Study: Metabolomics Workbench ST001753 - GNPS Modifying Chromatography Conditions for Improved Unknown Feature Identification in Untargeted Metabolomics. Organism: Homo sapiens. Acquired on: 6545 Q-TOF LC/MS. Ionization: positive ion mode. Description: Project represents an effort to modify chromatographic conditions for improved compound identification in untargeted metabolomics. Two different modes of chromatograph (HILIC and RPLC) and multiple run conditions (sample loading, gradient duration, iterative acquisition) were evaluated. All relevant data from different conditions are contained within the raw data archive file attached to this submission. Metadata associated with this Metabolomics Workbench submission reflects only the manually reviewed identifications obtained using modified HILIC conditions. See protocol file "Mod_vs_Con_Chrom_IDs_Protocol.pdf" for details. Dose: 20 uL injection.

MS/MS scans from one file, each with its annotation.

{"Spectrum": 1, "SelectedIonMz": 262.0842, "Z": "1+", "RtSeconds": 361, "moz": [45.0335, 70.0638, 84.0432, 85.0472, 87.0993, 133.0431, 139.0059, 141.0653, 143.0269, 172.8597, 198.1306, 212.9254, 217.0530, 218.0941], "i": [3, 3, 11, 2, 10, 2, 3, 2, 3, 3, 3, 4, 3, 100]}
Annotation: No annotation.

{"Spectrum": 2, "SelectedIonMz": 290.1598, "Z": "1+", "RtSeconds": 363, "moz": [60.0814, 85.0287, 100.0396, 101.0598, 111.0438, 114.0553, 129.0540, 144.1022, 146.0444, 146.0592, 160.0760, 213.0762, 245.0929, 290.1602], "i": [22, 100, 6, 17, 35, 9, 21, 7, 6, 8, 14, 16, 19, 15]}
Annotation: Fragments are those of a acylcarnitine. Mass fits CAR 6:1;O2, C13H23NO6, as [M+H]+.
Peak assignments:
  60.0814 C3H10N+
  85.0287 C4H5O2+
  100.0396 C4H6NO2+
  101.0598 C5H9O2+
  111.0438 C6H7O2+
  114.0553 C5H8NO2+
  129.0540 C6H9O3+
  144.1022 C7H14NO2+
  146.0444 C5H8NO4+
  146.0592 C9H8NO+
  160.0760 C10H10NO+
  213.0762 C10H13O5+ (loss of C3H11NO)
  290.1602 precursor

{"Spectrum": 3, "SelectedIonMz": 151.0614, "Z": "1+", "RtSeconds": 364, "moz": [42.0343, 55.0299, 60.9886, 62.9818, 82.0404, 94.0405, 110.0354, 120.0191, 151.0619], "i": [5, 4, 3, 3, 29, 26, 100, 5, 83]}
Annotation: Ion formula C6H7N4O+; adduct and structure open. Likely class: Imidazopyrimidines.
Peak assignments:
  42.0343 C2H4N+
  55.0299 C2H3N2+ (loss of C4H4N2O)
  82.0404 C3H4N3+ (loss of C3H3NO)
  94.0405 C4H4N3+ (loss of C2H3NO)
  110.0354 C4H4N3O+ (loss of C2H3N)
  151.0619 precursor

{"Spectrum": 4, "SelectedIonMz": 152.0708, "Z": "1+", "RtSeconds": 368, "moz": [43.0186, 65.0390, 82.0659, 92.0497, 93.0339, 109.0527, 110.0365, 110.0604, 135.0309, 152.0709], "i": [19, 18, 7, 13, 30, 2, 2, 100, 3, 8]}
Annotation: Putatively Acetaminophen (C8H9NO2, [M+H]+): CC(=O)Nc1ccc(O)cc1 Alternative with the same formula: 2-Acetamidophenol (CC(=O)Nc1ccccc1O).
Peak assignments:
  43.0186 C2H3O+
  65.0390 C5H5+ (loss of C3H5NO2)
  82.0659 C5H8N+ (loss of C3H2O2)
  92.0497 C6H6N+ (loss of C2H4O2)
  93.0339 C6H5O+ (loss of C2H5NO)
  110.0604 C6H8NO+ (loss of C2H2O)
  152.0709 precursor

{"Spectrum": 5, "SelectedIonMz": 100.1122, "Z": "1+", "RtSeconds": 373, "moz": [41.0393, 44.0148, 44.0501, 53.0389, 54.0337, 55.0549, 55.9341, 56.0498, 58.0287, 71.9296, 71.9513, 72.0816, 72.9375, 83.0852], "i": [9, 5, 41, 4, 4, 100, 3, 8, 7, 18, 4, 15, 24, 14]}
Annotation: C6H14N+; most likely C6H13N as [M+H]+. No structure assigned.
Candidates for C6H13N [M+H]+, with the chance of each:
  CC1CCCCN1: 23%
  4-Methylpiperidine, CC1CCNCC1: 6%
  Hexamethyleneimine, C1CCCNCC1: 5%
  Cyclohexylamine, NC1CCCCC1: 5%
  something else: 61%
Peak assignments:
  41.0393 C3H5+ (loss of C3H9N)
  44.0501 C2H6N+ (loss of C4H8)
  55.0549 C4H7+ (loss of C2H7N)
  56.0498 C3H6N+ (loss of C3H8)
  72.0816 C4H10N+ (loss of C2H4)
  83.0852 C6H11+ (loss of NH3)

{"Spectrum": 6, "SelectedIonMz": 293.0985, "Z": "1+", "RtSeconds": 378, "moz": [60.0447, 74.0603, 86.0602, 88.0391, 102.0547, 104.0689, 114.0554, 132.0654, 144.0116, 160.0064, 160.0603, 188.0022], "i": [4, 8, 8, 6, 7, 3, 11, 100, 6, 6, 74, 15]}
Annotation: [M+H]+, C10H16N2O8, O=C(O)CN(CCN(CC(=O)O)CC(=O)O)CC(=O)O, EDTA [level 2].
Peak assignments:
  60.0447 C2H6NO+
  74.0603 C3H8NO+
  86.0602 C4H8NO+
  88.0391 C3H6NO2+
  102.0547 C4H8NO2+
  114.0554 C5H8NO2+
  132.0654 C5H10NO3+
  160.0603 C6H10NO4+ from *CCN(CC(=O)O)CC(=O)O

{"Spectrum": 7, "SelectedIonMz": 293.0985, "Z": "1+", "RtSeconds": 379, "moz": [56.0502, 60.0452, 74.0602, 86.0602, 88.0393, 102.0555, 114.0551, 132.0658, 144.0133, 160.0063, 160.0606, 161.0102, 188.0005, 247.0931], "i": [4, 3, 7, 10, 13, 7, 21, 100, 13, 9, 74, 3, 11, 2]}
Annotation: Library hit: EDTA; C10H16N2O8; [M+H]+; O=C(O)CN(CCN(CC(=O)O)CC(=O)O)CC(=O)O. Compound class: Organic acids and derivatives > Carboxylic acids and derivatives.
Peak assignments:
  56.0502 C3H6N+
  60.0452 C2H6NO+
  74.0602 C3H8NO+
  86.0602 C4H8NO+
  88.0393 C3H6NO2+
  102.0555 C4H8NO2+
  114.0551 C5H8NO2+
  132.0658 C5H10NO3+
  160.0606 C6H10NO4+ from *CCN(CC(=O)O)CC(=O)O
  247.0931 C9H15N2O6+ (loss of CH2O2)

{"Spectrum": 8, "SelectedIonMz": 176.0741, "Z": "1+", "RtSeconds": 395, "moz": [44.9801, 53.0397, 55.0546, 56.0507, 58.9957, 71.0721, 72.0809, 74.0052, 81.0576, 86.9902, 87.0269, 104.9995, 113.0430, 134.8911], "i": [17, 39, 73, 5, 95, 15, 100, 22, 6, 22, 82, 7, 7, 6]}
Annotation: C7H14NO2S+; most likely C7H13NO2S as [M+H]+. No structure assigned. Likely class: Carboxylic acids and derivatives.
Candidates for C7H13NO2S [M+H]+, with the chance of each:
  2-propan-2-yl-1,3-thiazolidine-4-carboxylic acid, CC(C)C1NC(C(=O)O)CS1: 30%
  5,6-dimethylthiomorpholine-3-carboxylic acid, CC1NC(C(=O)O)CSC1C: 10%
  CC1(C)CNC(C(=O)O)CS1 (in silico): 6%
  2-propyl-1,3-thiazolidine-4-carboxylic acid, CCCC1NC(C(=O)O)CS1: 3%
  something else: 51%
Peak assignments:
  44.9801 CHS+
  55.0546 C4H7+
  58.9957 C2H3S+
  72.0809 C4H10N+
  74.0052 C2H4NS+
  86.9902 C3H3OS+ (loss of C4H11NO)
  87.0269 C4H7S+ (loss of C3H7NO2)
  104.9995 C3H5O2S+ (loss of C4H9N)

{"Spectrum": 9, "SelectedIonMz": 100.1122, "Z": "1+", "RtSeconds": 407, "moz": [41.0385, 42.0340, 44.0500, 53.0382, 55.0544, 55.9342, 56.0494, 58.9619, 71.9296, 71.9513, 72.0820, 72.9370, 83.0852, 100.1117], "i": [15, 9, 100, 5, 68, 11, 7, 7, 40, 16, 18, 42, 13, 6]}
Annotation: C6H14N+; most likely C6H13N as [M+H]+. No structure assigned.
Candidates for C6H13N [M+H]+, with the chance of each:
  CC1CCCCN1: 23%
  4-Methylpiperidine, CC1CCNCC1: 6%
  Hexamethyleneimine, C1CCCNCC1: 5%
  Cyclohexylamine, NC1CCCCC1: 5%
  something else: 61%
Peak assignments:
  41.0385 C3H5+ (loss of C3H9N)
  42.0340 C2H4N+ (loss of C4H10)
  44.0500 C2H6N+ (loss of C4H8)
  53.0382 C4H5+ (loss of C2H9N)
  55.0544 C4H7+ (loss of C2H7N)
  56.0494 C3H6N+ (loss of C3H8)
  83.0852 C6H11+ (loss of NH3)
  100.1117 precursor

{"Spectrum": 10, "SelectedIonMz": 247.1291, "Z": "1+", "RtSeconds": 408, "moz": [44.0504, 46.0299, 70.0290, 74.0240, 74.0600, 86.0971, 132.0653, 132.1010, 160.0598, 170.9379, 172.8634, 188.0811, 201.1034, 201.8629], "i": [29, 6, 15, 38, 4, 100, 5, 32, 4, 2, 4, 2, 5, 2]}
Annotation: C10H19N2O5+; most likely C10H18N2O5 as [M+H]+. No structure assigned.
Candidates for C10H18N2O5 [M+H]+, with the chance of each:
  beta-Aspartylleucine, CC(C)CC(NC(=O)CC(N)C(=O)O)C(=O)O: 50%
  something else: 50%
Peak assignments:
  44.0504 C2H6N+
  70.0290 C3H4NO+
  74.0240 C2H4NO2+
  86.0971 C5H12N+
  132.0653 C5H10NO3+
  132.1010 C6H14NO2+

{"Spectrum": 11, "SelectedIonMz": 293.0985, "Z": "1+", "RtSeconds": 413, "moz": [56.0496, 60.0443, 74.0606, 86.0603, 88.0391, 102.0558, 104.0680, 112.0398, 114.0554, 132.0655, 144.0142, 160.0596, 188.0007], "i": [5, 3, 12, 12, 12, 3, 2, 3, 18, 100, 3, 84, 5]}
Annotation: Level 2: EDTA | C10H16N2O8 | [M+H]+ | O=C(O)CN(CCN(CC(=O)O)CC(=O)O)CC(=O)O. Class: Organic acids and derivatives / Carboxylic acids and derivatives.
Peak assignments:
  56.0496 C3H6N+
  60.0443 C2H6NO+
  74.0606 C3H8NO+
  86.0603 C4H8NO+
  88.0391 C3H6NO2+
  102.0558 C4H8NO2+
  114.0554 C5H8NO2+
  132.0655 C5H10NO3+
  160.0596 C6H10NO4+ from *CCN(CC(=O)O)CC(=O)O

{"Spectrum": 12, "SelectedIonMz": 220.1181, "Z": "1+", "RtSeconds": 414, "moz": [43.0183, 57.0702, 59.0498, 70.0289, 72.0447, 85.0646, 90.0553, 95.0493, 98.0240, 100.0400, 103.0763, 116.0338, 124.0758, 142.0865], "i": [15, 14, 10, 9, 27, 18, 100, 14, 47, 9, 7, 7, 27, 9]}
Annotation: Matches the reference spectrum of pantothenic acid. Formula C9H17NO5, ion [M+H]+, structure C(CC(=O)O)NC(=O)C(O)C(C)(C)CO. (Organooxygen compounds).
Peak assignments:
  43.0183 C2H3O+
  57.0702 C4H9+
  59.0498 C3H7O+
  70.0289 C3H4NO+
  72.0447 C3H6NO+
  85.0646 C5H9O+
  90.0553 C3H8NO2+
  95.0493 C6H7O+
  98.0240 C4H4NO2+
  100.0400 C4H6NO2+
  103.0763 C5H11O2+ from *C(O)C(C)(C)CO
  116.0338 C4H6NO3+ from *C(=O)NCCC(=O)O
  124.0758 C7H10NO+ (loss of C2H8O4)
  142.0865 C7H12NO2+ (loss of C2H6O3)
